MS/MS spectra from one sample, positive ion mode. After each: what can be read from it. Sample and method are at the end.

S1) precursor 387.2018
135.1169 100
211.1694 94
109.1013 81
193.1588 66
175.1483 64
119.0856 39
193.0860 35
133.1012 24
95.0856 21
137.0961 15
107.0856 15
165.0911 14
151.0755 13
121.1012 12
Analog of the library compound (CC1=C(CCC(C)OC2OC(CO)C(O)C(O)C2O)C(C)(C)CC(=O)C1); mass difference +13.9793, +O -H2. That gives C19H30O8 ([M+H]+). Probably CH2 oxidized to a carbonyl; the site is not known. Retention time: 2.8 min.
Assigned peaks: 95.0856 C7H11+; 107.0856 C8H11+; 109.1013 C8H13+; 119.0856 C9H11+; 121.1012 C9H13+; 133.1012 C10H13+; 135.1169 C10H15+; 137.0961 C9H13O+; 151.0755 C9H11O2+; 165.0911 C10H13O2+; 175.1483 C13H19+; 193.1588 C13H21O+; 211.1694 C13H23O2+

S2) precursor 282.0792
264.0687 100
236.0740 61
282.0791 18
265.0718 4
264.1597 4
Tentative composition C13H16NO4S+. Retention time: 2.6 min.
Assigned peaks: 236.0740 C12H14NO2S+ (loss of CH2O2); 264.0687 C13H14NO3S+ (loss of H2O); 282.0791 precursor

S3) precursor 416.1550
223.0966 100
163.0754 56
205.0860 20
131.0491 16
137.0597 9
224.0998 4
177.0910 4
Likely formula C18H22O10 ([M+NH4]+, ion C18H26NO10+). Retention time: 2.0 min.
Ranked candidates for C18H22O10 [M+NH4]+: 25% COc1cc(CC2CCC(=O)O2)ccc1OC1OC(C(=O)O)C(O)C(O)C1O; 7% COc1ccc(CC2CCC(=O)O2)cc1OC1OC(C(=O)O)C(O)C(O)C1O; 68% not listed
Assigned peaks: 131.0491 C9H7O+; 137.0597 C8H9O2+; 163.0754 C10H11O2+; 177.0910 C11H13O2+; 205.0860 C12H13O3+; 223.0966 C12H15O4+

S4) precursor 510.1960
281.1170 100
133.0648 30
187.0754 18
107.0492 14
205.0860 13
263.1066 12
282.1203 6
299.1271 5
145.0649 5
Likely formula C24H28O11 ([M+NH4]+, ion C24H32NO11+). Retention time: 2.3 min.
Assigned peaks: 107.0492 C7H7O+; 133.0648 C9H9O+; 145.0649 C10H9O+; 187.0754 C12H11O2+; 205.0860 C12H13O3+; 263.1066 C18H15O2+; 281.1170 C18H17O3+; 299.1271 C18H19O4+

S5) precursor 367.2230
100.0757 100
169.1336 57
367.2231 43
Level 4: C19H30N2O5 | [M+H]+. Retention time: 2.1 min.
Assigned peaks: 100.0757 C5H10NO+; 169.1336 C9H17N2O+; 367.2231 precursor

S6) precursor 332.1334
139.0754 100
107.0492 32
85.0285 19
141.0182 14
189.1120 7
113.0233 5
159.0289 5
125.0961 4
Likely formula C14H18O8 ([M+NH4]+, ion C14H22NO8+). Retention time: 2.3 min.
Assigned peaks: 85.0285 C4H5O2+; 107.0492 C7H7O+; 113.0233 C5H5O3+; 125.0961 C8H13O+; 139.0754 C8H11O2+; 141.0182 C6H5O4+; 159.0289 C6H7O5+; 189.1120 C9H17O4+

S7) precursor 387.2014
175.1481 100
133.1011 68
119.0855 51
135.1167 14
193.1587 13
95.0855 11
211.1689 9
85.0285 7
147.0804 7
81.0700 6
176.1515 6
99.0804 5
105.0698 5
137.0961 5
Likely formula C19H30O8 ([M+H]+, ion C19H31O8+). Retention time: 2.4 min.
Assigned peaks: 81.0700 C6H9+; 85.0285 C4H5O2+; 95.0855 C7H11+; 99.0804 C6H11O+; 105.0698 C8H9+; 119.0855 C9H11+; 133.1011 C10H13+; 135.1167 C10H15+; 137.0961 C9H13O+; 147.0804 C10H11O+; 175.1481 C13H19+; 193.1587 C13H21O+; 211.1689 C13H23O2+

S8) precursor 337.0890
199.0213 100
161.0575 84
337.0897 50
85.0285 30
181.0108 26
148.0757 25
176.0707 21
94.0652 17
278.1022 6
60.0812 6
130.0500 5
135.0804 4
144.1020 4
Likely formula C14H18O8 ([M+Na]+, ion C14H18NaO8+). Class: Organooxygen compounds. Retention time: 2.3 min.
Assigned peaks: 85.0285 C4H5O2+; 135.0804 C9H11O+; 161.0575 C8H10NaO2+; 181.0108 C6H6NaO5+; 199.0213 C6H8NaO6+; 337.0897 precursor

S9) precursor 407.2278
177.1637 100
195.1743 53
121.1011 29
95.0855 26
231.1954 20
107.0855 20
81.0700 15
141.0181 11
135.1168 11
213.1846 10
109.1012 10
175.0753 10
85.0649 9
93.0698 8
Likely formula C19H34O9 ([M+H]+, ion C19H35O9+). Retention time: 2.4 min.
Assigned peaks: 81.0700 C6H9+; 85.0649 C5H9O+; 93.0698 C7H9+; 95.0855 C7H11+; 107.0855 C8H11+; 109.1012 C8H13+; 121.1011 C9H13+; 135.1168 C10H15+; 141.0181 C6H5O4+; 175.0753 C11H11O2+; 177.1637 C13H21+; 195.1743 C13H23O+; 213.1846 C13H25O2+; 231.1954 C13H27O3+

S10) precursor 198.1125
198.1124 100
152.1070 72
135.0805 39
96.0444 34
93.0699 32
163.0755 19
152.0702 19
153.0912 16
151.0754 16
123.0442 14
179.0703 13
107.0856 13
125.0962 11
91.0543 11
Likely formula C10H15NO3 ([M+H]+, ion C10H16NO3+). Retention time: 2.3 min.
Assigned peaks: 91.0543 C7H7+; 93.0699 C7H9+; 96.0444 C5H6NO+; 107.0856 C8H11+ (loss of C2H5NO3); 123.0442 C7H7O2+ (loss of C3H9NO); 125.0962 C8H13O+ (loss of C2H3NO2); 135.0805 C9H11O+ (loss of CH5NO2); 151.0754 C9H11O2+ (loss of CH5NO); 152.0702 C8H10NO2+ (loss of C2H6O); 152.1070 C9H14NO+ (loss of CH2O2); 153.0912 C9H13O2+ (loss of CH3NO); 163.0755 C10H11O2+ (loss of H2O + NH3); 198.1124 precursor

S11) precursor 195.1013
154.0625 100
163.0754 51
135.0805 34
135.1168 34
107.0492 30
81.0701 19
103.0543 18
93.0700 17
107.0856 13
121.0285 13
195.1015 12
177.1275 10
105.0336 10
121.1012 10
Level 3: C11H14O3 | [M+H]+ | 4-Allyl-2,6-dimethoxyphenol or isomer | COc1cc(CC=C)cc(OC)c1O. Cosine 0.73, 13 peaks. Retention time: 2.9 min.
Assigned peaks: 103.0543 C8H7+ (loss of C3H8O3); 107.0492 C7H7O+ (loss of C4H8O2); 135.0805 C9H11O+ (loss of C2H4O2); 154.0625 C8H10O3+•; 163.0754 C10H11O2+ (loss of CH4O); 195.1015 precursor

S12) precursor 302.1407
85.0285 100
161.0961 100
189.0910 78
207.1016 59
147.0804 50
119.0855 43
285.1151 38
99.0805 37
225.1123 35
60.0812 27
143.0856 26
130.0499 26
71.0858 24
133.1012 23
Composition C14H24NO4S+; not identified further. Retention time: 2.6 min.
Assigned peaks: 71.0858 C5H11+; 85.0285 C4H5O2+; 99.0805 C6H11O+; 119.0855 C9H11+; 133.1012 C10H13+; 143.0856 C11H11+; 147.0804 C10H11O+; 161.0961 C11H13O+; 189.0910 C12H13O2+; 207.1016 C12H15O3+ (loss of C2H9NOS); 225.1123 C12H17O4+ (loss of C2H7NS); 285.1151 C14H21O4S+ (loss of NH3)

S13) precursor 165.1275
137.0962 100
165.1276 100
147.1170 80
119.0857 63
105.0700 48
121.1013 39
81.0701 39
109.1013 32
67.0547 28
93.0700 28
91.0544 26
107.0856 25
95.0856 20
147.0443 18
Precursor ion composition C11H17O+; no structure assigned. Retention time: 2.8 min.
Assigned peaks: 67.0547 C5H7+ (loss of C6H10O); 81.0701 C6H9+ (loss of C5H8O); 91.0544 C7H7+ (loss of C4H10O); 93.0700 C7H9+ (loss of C4H8O); 95.0856 C7H11+ (loss of C4H6O); 105.0700 C8H9+ (loss of C3H8O); 107.0856 C8H11+ (loss of C3H6O); 109.1013 C8H13+ (loss of C3H4O); 119.0857 C9H11+ (loss of C2H6O); 121.1013 C9H13+ (loss of C2H4O); 137.0962 C9H13O+ (loss of C2H4); 147.1170 C11H15+ (loss of H2O); 165.1276 precursor

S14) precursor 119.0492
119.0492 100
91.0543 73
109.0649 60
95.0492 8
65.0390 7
Composition C8H7O+; not identified further. Retention time: 2.3 min.
Assigned peaks: 65.0390 C5H5+ (loss of C3H2O); 91.0543 C7H7+ (loss of CO); 119.0492 precursor

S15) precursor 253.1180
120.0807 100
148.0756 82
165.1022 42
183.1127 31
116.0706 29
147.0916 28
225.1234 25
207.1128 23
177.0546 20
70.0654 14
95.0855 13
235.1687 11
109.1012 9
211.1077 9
Likely formula C12H16N2O4 ([M+H]+, ion C12H17N2O4+). Class: Carboxylic acids and derivatives. Retention time: 2.1 min.
Ranked candidates for C12H16N2O4 [M+H]+: 17% CC(=O)NC(CCCn1cccc1C=O)C(=O)O (in silico); 83% not listed
Assigned peaks: 70.0654 C4H8N+; 95.0855 C7H11+; 109.1012 C8H13+; 116.0706 C5H10NO2+; 120.0807 C8H10N+; 147.0916 C9H11N2+; 148.0756 C9H10NO+; 165.1022 C9H13N2O+ (loss of C3H4O3); 177.0546 C10H9O3+ (loss of C2H8N2O); 183.1127 C9H15N2O2+ (loss of C3H2O2); 207.1128 C11H15N2O2+ (loss of CH2O2); 211.1077 C10H15N2O3+ (loss of C2H2O); 225.1234 C11H17N2O3+ (loss of CO)

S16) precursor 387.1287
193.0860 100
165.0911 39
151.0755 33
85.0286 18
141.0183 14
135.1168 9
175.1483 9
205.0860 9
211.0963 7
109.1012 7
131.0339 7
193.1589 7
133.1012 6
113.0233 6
Likely formula C17H22O10 ([M+H]+, ion C17H23O10+). Class: Organooxygen compounds. Retention time: 2.8 min.
Ranked candidates for C17H22O10 [M+H]+: 13% COc1cc(CCC(=O)OC2OC(C(=O)O)C(O)C(O)C2O)cc(OC)c1 (in silico); 87% not listed
Assigned peaks: 85.0286 C4H5O2+; 109.1012 C8H13+; 113.0233 C5H5O3+; 131.0339 C5H7O4+; 133.1012 C10H13+; 135.1168 C10H15+; 141.0183 C6H5O4+; 151.0755 C9H11O2+; 165.0911 C10H13O2+; 175.1483 C13H19+; 193.0860 C11H13O3+; 193.1589 C13H21O+; 205.0860 C12H13O3+; 211.0963 C11H15O4+

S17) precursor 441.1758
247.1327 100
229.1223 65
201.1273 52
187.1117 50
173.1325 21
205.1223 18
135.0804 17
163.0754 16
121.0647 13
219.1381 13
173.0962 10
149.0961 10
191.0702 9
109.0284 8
Likely formula C21H28O10 ([M+H]+, ion C21H29O10+). Retention time: 2.5 min.
Assigned peaks: 109.0284 C6H5O2+; 121.0647 C8H9O+; 135.0804 C9H11O+; 149.0961 C10H13O+; 163.0754 C10H11O2+; 173.0962 C12H13O+; 173.1325 C13H17+; 187.1117 C13H15O+; 191.0702 C11H11O3+; 201.1273 C14H17O+; 205.1223 C13H17O2+; 219.1381 C14H19O2+; 229.1223 C15H17O2+; 247.1327 C15H19O3+

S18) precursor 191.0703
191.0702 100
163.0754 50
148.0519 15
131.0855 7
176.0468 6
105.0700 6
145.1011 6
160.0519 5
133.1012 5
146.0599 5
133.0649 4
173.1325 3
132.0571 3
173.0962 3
Composition C11H11O3+; not identified further. Retention time: 2.5 min.
Assigned peaks: 105.0700 C8H9+ (loss of C3H2O3); 133.0649 C9H9O+ (loss of C2H2O2); 148.0519 C9H8O2+•; 160.0519 C10H8O2+•; 163.0754 C10H11O2+ (loss of CO); 176.0468 C10H8O3+•; 191.0702 precursor

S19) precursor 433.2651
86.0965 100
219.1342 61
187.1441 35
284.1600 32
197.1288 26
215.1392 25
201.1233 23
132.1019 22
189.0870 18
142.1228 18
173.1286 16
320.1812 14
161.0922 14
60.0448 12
Likely formula C19H36N4O7 ([M+H]+, ion C19H37N4O7+). Retention time: 2.1 min.
Assigned peaks: 60.0448 C2H6NO+; 86.0965 C5H12N+; 132.1019 C6H14NO2+; 142.1228 C8H16NO+; 161.0922 C6H13N2O3+; 173.1286 C8H17N2O2+; 187.1441 C9H19N2O2+; 189.0870 C7H13N2O4+; 197.1288 C10H17N2O2+; 201.1233 C9H17N2O3+; 215.1392 C10H19N2O3+; 219.1342 C9H19N2O4+; 284.1600 C13H22N3O4+; 320.1812 C13H26N3O6+

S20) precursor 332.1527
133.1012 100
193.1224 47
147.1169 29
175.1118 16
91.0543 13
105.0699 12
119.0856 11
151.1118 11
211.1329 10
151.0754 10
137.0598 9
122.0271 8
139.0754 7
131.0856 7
Composition C15H26NO5S+; not identified further. Retention time: 2.5 min.
Assigned peaks: 91.0543 C7H7+; 105.0699 C8H9+; 119.0856 C9H11+; 122.0271 C3H8NO2S+; 131.0856 C10H11+; 133.1012 C10H13+; 137.0598 C8H9O2+; 139.0754 C8H11O2+; 147.1169 C11H15+; 151.0754 C9H11O2+; 151.1118 C10H15O+; 175.1118 C12H15O+; 193.1224 C12H17O2+; 211.1329 C12H19O3+

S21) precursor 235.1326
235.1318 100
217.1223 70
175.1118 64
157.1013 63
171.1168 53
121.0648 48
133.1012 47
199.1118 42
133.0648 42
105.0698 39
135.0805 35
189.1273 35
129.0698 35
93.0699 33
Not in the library, but it fragments like Damsin (C=C1C(=O)OC2C1CCC(C)C1CCC(=O)C12C) offset by -14.0157 = -CH2. Formula C14H18O3, [M+H]+. Likely change: one CH2 fewer (demethylated form or lower homolog). The formula is firmer than the structure. Retention time: 2.5 min.
Assigned peaks: 93.0699 C7H9+; 105.0698 C8H9+; 121.0648 C8H9O+; 129.0698 C10H9+; 133.0648 C9H9O+; 133.1012 C10H13+; 135.0805 C9H11O+; 157.1013 C12H13+ (loss of C2H6O3); 171.1168 C13H15+ (loss of CH2O2 + H2O); 175.1118 C12H15O+ (loss of C2H4O2); 189.1273 C13H17O+ (loss of CH2O2); 199.1118 C14H15O+ (loss of 2 H2O); 217.1223 C14H17O2+ (loss of H2O); 235.1318 precursor

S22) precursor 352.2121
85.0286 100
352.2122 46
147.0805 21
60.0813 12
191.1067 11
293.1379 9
Tentative composition C19H30NO5+. Class: Fatty Acyls. Retention time: 2.8 min.
Assigned peaks: 60.0813 C3H10N+; 85.0286 C4H5O2+; 147.0805 C10H11O+; 191.1067 C12H15O2+; 293.1379 C16H21O5+ (loss of C3H9N); 352.2122 precursor

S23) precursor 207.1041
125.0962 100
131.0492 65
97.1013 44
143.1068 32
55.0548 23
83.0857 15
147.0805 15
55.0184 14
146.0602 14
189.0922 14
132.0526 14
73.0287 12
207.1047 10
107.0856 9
Likely formula C9H18O3S ([M+H]+, ion C9H19O3S+). Retention time: 2.7 min.
Ranked candidates for C9H18O3S [M+H]+: 12% C[S+]([O-])CCCCCCCC(=O)O (in silico); 88% not listed
Assigned peaks: 55.0184 C3H3O+; 55.0548 C4H7+; 73.0287 C3H5O2+; 83.0857 C6H11+; 97.1013 C7H13+; 107.0856 C8H11+; 125.0962 C8H13O+ (loss of CH6O2S); 143.1068 C8H15O2+ (loss of CH4OS); 207.1047 precursor

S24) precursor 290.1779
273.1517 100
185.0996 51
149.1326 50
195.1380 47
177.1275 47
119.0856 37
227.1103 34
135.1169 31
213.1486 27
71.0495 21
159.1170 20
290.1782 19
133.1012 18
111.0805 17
Tentative composition C14H28NO3S+. Retention time: 2.9 min.
Assigned peaks: 71.0495 C4H7O+; 111.0805 C7H11O+; 119.0856 C9H11+; 133.1012 C10H13+; 135.1169 C10H15+; 149.1326 C11H17+; 159.1170 C12H15+; 177.1275 C12H17O+; 185.0996 C10H17OS+; 195.1380 C12H19O2+ (loss of C2H9NOS); 213.1486 C12H21O3+ (loss of C2H7NS); 227.1103 C12H19O2S+ (loss of C2H9NO); 273.1517 C14H25O3S+ (loss of NH3); 290.1782 precursor

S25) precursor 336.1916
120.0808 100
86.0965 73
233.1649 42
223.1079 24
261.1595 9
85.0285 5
Likely formula C17H25N3O4 ([M+H]+, ion C17H26N3O4+). Retention time: 2.6 min.
Ranked candidates for C17H25N3O4 [M+H]+: 48% Ile-Phe-Gly, CCC(C)C(N)C(=O)NC(Cc1ccccc1)C(=O)NCC(=O)O; 52% not listed
Assigned peaks: 85.0285 C4H5O2+; 86.0965 C5H12N+; 120.0808 C8H10N+; 223.1079 C11H15N2O3+; 233.1649 C14H21N2O+; 261.1595 C15H21N2O2+ (loss of C2H5NO2)

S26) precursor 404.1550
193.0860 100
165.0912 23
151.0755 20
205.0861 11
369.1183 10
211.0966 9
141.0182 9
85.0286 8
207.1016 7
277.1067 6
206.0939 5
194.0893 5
Likely formula C17H22O10 ([M+NH4]+, ion C17H26NO10+). Class: Organooxygen compounds. Retention time: 2.7 min.
Ranked candidates for C17H22O10 [M+NH4]+: 16% COc1cc(CCC(=O)OC2OC(C(=O)O)C(O)C(O)C2O)cc(OC)c1 (in silico); 4% 5-(3',5'-dihydroxyphenyl)-valeric acid-O-glucuronide, O=C(CCCCc1cc(O)cc(O)c1)OC1OC(C(=O)O)C(O)C(O)C1O; 80% not listed
Assigned peaks: 85.0286 C4H5O2+; 141.0182 C6H5O4+; 151.0755 C9H11O2+; 165.0912 C10H13O2+; 193.0860 C11H13O3+; 205.0861 C12H13O3+; 207.1016 C12H15O3+; 211.0966 C11H15O4+; 277.1067 C15H17O5+; 369.1183 C17H21O9+ (loss of H2O + NH3)

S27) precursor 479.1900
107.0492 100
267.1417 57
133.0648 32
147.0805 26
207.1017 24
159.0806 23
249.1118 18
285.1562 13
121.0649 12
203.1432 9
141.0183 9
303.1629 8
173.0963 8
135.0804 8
Likely formula C24H30O10 ([M+H]+, ion C24H31O10+). Class: Lignan glycosides. Retention time: 2.7 min.
Ranked candidates for C24H30O10 [M+H]+: 11% Enterodiol glucuronide, O=C(O)C1OC(Oc2cccc(CC(CO)C(CO)Cc3cccc(O)c3)c2)C(O)C(O)C1O; 89% not listed
Assigned peaks: 107.0492 C7H7O+; 121.0649 C8H9O+; 133.0648 C9H9O+; 135.0804 C9H11O+; 141.0183 C6H5O4+; 147.0805 C10H11O+; 159.0806 C11H11O+; 173.0963 C12H13O+; 203.1432 C14H19O+; 207.1017 C12H15O3+; 249.1118 C14H17O4+

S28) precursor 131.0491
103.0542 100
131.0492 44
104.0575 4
Composition C9H7O+; not identified further. Retention time: 2.6 min.
Ranked candidates for C9H8O2 [M+H-H2O]+: 30% Cinnamic acid, O=C(O)C=Cc1ccccc1; 70% not listed
Assigned peaks: 103.0542 C8H7+ (loss of CO); 131.0492 precursor

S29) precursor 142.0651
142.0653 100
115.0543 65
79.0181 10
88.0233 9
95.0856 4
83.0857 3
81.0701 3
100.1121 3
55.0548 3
Composition C10H8N+; not identified further. May be an in-source fragment. Retention time: 2.7 min.
Assigned peaks: 115.0543 C9H7+ (loss of HCN); 142.0653 precursor

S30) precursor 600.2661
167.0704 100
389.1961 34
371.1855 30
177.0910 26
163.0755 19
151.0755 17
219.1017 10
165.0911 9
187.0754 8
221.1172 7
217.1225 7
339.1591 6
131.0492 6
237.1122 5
Likely formula C28H38O13 ([M+NH4]+, ion C28H42NO13+). Retention time: 2.9 min.
Assigned peaks: 131.0492 C9H7O+; 151.0755 C9H11O2+; 163.0755 C10H11O2+; 165.0911 C10H13O2+; 167.0704 C9H11O3+; 177.0910 C11H13O2+; 187.0754 C12H11O2+; 217.1225 C14H17O2+; 219.1017 C13H15O3+; 221.1172 C13H17O3+; 237.1122 C13H17O4+; 371.1855 C22H27O5+; 389.1961 C22H29O6+

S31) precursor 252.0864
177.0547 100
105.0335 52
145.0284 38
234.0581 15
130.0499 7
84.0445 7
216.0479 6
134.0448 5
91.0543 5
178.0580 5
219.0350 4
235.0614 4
Composition C12H14NO5+; not identified further. Retention time: 1.9 min.
Assigned peaks: 84.0445 C4H6NO+; 91.0543 C7H7+; 105.0335 C7H5O+; 130.0499 C5H8NO3+; 134.0448 C4H8NO4+; 145.0284 C9H5O2+; 177.0547 C10H9O3+ (loss of C2H5NO2)

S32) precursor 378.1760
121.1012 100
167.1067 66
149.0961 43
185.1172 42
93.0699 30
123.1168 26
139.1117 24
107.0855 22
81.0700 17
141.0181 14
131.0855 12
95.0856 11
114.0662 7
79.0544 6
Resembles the [M+NH4]+ spectrum of [(2S,3R,4S,5S,6R)-3,4,5-trihydroxy-6-(hydroxymethyl)oxan-2-yl] (2E,6E)-8-hydroxy-2,6-dimethylocta-2,6-dienoate (CC(=CCO)CCC=C(C)C(=O)OC1OC(CO)C(O)C(O)C1O, m/z 364.1966); the precursor differs by +O -H2. Formula C16H24O9, [M+NH4]+. Suggests CH2 oxidized to a carbonyl. The link is tentative. Retention time: 2.4 min.
Assigned peaks: 79.0544 C6H7+; 81.0700 C6H9+; 93.0699 C7H9+; 95.0856 C7H11+; 107.0855 C8H11+; 121.1012 C9H13+; 123.1168 C9H15+; 131.0855 C10H11+; 139.1117 C9H15O+; 141.0181 C6H5O4+; 149.0961 C10H13O+; 167.1067 C10H15O2+; 185.1172 C10H17O3+

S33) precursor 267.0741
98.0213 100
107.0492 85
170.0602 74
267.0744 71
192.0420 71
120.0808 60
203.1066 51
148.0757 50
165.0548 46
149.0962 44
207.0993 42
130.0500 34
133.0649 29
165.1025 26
Likely formula C13H12N2O3 ([M+Na]+, ion C13H12N2NaO3+). Retention time: 2.7 min.
Ranked candidates for C13H12N2O3 [M+Na]+: 18% Indolyl-3-acryloylglycine, O=C(O)CNC(=O)C=Cc1c[nH]c2ccccc12; 18% 2-[3-(1H-indol-2-yl)prop-2-enoylamino]acetic acid, O=C(O)CNC(=O)C=Cc1cc2ccccc2[nH]1; 64% not listed
Assigned peaks: 98.0213 C2H5NNaO2+; 107.0492 C7H7O+; 120.0808 C8H10N+; 130.0500 C5H8NO3+; 133.0649 C9H9O+; 148.0757 C9H10NO+; 165.0548 C9H9O3+; 170.0602 C11H8NO+ (loss of C2H4NNaO2); 192.0420 C11H7NNaO+ (loss of C2H5NO2); 267.0744 precursor

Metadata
Sample origin: Homo sapiens
Acquired on: Q Exactive
Study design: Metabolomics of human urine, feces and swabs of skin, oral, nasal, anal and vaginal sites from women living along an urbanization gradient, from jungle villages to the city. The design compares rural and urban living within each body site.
Sample metadata: clinical group: healthy; method: C18 positive ESI, Q Exactive; extract: methanol; material: urine
Study: Amerindians UrbanizationGradient
